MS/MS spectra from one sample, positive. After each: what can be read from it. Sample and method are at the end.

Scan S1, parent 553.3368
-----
(207.0651, 100%) = C11H11O4+
(175.0388, 67%) = C10H7O3+
(147.0440, 41%) = C9H7O2+
(119.0493, 33%) = C8H7O+
(91.0547, 22%) = C7H7+
(160.0153, 12%)
(179.0701, 11%) = C10H11O3+
(535.3264, 7%) = C30H47O8+ (loss of H2O)
(178.0258, 6%)
(132.0207, 6%)
(164.0466, 6%)
(192.0413, 5%)
(162.0309, 5%)
(149.0232, 3%)
(193.0493, 3%)
(145.0284, 3%)
(146.0359, 3%)
(136.0516, 2%)
-----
Ion C30H49O9+, likely [M+H]+ of C30H48O9; structure open. Class: Cinnamic acids and derivatives. Confidence 0.98. CE 27.5.
Chance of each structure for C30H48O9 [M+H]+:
COc1cc(C=CC(=O)OCCCCCCCCCCCCCCCC(=O)OCC(O)CO)cc(OC)c1O (in silico), p=10%
not listed, p=90%

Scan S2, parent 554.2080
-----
(213.0755, 100%) = C10H13O5+
(151.0389, 78%) = C8H7O3+
(125.0598, 64%) = C7H9O2+
(165.0545, 36%) = C9H9O3+
(177.0543, 25%) = C10H9O3+
(135.0439, 25%) = C8H7O2+
(195.0648, 19%) = C10H11O4+
(149.0597, 18%) = C9H9O2+
(107.0494, 18%) = C7H7O+
(167.0701, 17%) = C9H11O3+
(110.0364, 14%) = C6H6O2+•
(153.0546, 11%) = C8H9O3+
(85.0288, 10%) = C4H5O2+
(61.0291, 9%) = C2H5O2+
(133.0279, 9%) = C8H5O2+
(79.0548, 7%) = C6H7+
(121.0649, 6%) = C8H9O+
(111.0443, 6%) = C6H7O2+
(163.0390, 6%) = C9H7O3+
(136.0617, 5%)
(150.0311, 5%)
(97.0287, 4%)
-----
Tentative composition C22H36NO15+. Confidence 0.84. CE 27.5.

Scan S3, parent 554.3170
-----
(357.2263, 100%) = C19H33O6+
(339.2161, 65%)
(107.0857, 50%) = C8H11+
(69.0706, 48%) = C5H9+
(79.0547, 43%) = C6H7+
(265.1794, 42%) = C16H25O3+
(247.1687, 36%) = C16H23O2+
(93.0701, 36%) = C7H9+
(71.0861, 32%) = C5H11+
(81.0704, 30%) = C6H9+
(143.0701, 29%) = C7H11O3+
(219.1738, 29%) = C15H23O+
(153.0907, 26%) = C9H13O2+
(137.0596, 24%) = C8H9O2+
(67.0549, 24%) = C5H7+
(99.0807, 23%) = C6H11O+
(121.1012, 23%) = C9H13+
(91.0546, 22%) = C7H7+
(81.0340, 22%) = C5H5O+
(131.0855, 22%) = C10H11+
(149.0959, 21%) = C10H13O+
(55.0186, 21%) = C3H3O+
-----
Ion C25H48NO12+, likely [M+NH4]+ of C25H44O12; structure open. Confidence 0.96. CE 27.5.

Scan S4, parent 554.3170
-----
(357.2263, 100%) = C19H33O6+
(339.2161, 65%)
(107.0857, 50%) = C8H11+
(69.0706, 48%) = C5H9+
(79.0547, 43%) = C6H7+
(265.1794, 42%) = C16H25O3+
(247.1687, 36%) = C16H23O2+
(93.0701, 36%) = C7H9+
(71.0861, 32%) = C5H11+
(81.0704, 30%) = C6H9+
(143.0701, 29%) = C7H11O3+
(219.1738, 29%) = C15H23O+
(153.0907, 26%) = C9H13O2+
(137.0596, 24%) = C8H9O2+
(67.0549, 24%) = C5H7+
(99.0807, 23%) = C6H11O+
(121.1012, 23%) = C9H13+
(91.0546, 22%) = C7H7+
(81.0340, 22%) = C5H5O+
(131.0855, 22%) = C10H11+
(149.0959, 21%) = C10H13O+
(55.0186, 21%) = C3H3O+
-----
Ion C25H48NO12+, likely [M+NH4]+ of C25H44O12; structure open. Confidence 0.96. CE 27.5.

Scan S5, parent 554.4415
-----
(95.0860, 100%) = C7H11+
(81.0705, 76%) = C6H9+
(537.4143, 62%) = C32H57O6+ (loss of NH3)
(67.0549, 55%) = C5H7+
(93.0703, 48%) = C7H9+
(109.1015, 46%) = C8H13+
(251.1999, 42%) = C16H27O2+
(79.0549, 37%) = C6H7+
(501.3932, 36%) = C32H53O4+ (loss of 2 H2O + NH3)
(519.4056, 33%) = C32H55O5+ (loss of H2O + NH3)
(69.0706, 32%) = C5H9+
(55.0550, 28%) = C4H7+
(83.0861, 28%) = C6H11+
(107.0858, 26%) = C8H11+
(121.1015, 26%) = C9H13+
(233.1895, 22%) = C16H25O+
(225.0423, 19%)
(269.2108, 17%) = C16H29O3+
(119.0856, 15%) = C9H11+
(135.1169, 14%) = C10H15+
(133.1010, 14%) = C10H13+
(105.0701, 14%) = C8H9+
-----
Ion C32H60NO6+, likely [M+NH4]+ of C32H56O6; structure open. Confidence 0.84. CE 27.5.

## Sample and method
Organism listed for the study: Cycas revoluta
Mass spectrometer: Q Exactive
Project: Reference metabolome of Cycas revoluta, several tissues, redundant spectra removed
